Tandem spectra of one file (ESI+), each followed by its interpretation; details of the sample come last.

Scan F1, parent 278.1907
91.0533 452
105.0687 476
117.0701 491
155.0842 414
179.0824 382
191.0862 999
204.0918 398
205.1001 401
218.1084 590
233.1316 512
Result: Composition C20H24N+; not identified further. RT = 47 s

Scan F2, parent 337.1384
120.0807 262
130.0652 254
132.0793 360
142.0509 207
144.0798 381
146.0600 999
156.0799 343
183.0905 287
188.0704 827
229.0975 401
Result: Ion C16H21N2O6+, likely [M+H]+ of C16H20N2O6; structure open. RT = 55 s.
Ranked candidates for C16H20N2O6 [M+H]+: NC(Cc1cn(C2OCC(O)C(O)C2O)c2ccccc12)C(=O)O: 0.11 | NC(Cc1cn(C2OC(CO)C(O)C2O)c2ccccc12)C(=O)O (in silico): 0.09 | O=C(O)C1Cc2c([nH]c3ccccc23)C(C(O)C(O)C(O)CO)N1: 0.08 | NC(Cc1c(C2OCC(O)C(O)C2O)[nH]c2ccccc12)C(=O)O: 0.07 | other: 0.65

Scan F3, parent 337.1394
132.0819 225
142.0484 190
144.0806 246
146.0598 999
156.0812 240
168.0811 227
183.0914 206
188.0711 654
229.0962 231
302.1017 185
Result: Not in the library, but it fragments like 1-beta-D-Glucopyranosyl-L-tryptophan (NC(Cc1cn(C2OC(CO)C(O)C(O)C2O)c2ccccc12)C(=O)O) offset by -30.0106 = -CH2O. 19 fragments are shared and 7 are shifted. Likely C16H20N2O6, observed as [M+H]+. The link is tentative. RT = 61 s

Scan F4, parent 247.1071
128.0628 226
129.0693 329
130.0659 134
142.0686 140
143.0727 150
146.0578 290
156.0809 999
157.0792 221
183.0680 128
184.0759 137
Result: Composition C13H15N2O3+; not identified further. RT = 82 s

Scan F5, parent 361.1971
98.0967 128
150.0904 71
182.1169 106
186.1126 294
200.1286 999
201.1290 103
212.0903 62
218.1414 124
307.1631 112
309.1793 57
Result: Composition C16H29N2O7+; not identified further. RT = 83 s

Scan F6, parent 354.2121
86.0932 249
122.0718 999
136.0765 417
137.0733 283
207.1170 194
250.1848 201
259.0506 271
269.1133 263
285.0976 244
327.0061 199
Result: Unknown. RT = 87 s

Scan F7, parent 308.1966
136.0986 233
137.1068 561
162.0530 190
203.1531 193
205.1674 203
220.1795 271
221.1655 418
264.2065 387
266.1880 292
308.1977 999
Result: Best ion formula, uncertain: C16H26N3O3+. RT = 125 s

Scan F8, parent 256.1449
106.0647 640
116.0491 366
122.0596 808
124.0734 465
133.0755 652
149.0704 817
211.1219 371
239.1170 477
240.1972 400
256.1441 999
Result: Ion C15H18N3O+, likely [M+H]+ of C15H17N3O; structure open. RT = 180 s.
Ranked candidates for C15H17N3O [M+H]+: Cc1ccccc1N=C(N)Nc1ccc(O)cc1C (in silico): 0.09 | 1-(5-hydroxy-2-methylphenyl)-2-(2-methylphenyl)guanidine, Cc1ccccc1N=C(N)Nc1cc(O)ccc1C (in silico): 0.06 | Cc1ccccc1N=C(N)Nc1ccccc1CO (in silico): 0.04 | other: 0.81

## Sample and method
Organism or sample type: Mus musculus
Acquired on: maXis
Run details: treatment stage: Treatment; method: C18 reverse phase, positive ESI LC-MS/MS; material: feces; treatment: HMO in drinking water; time: day of treatment: d3
Accession: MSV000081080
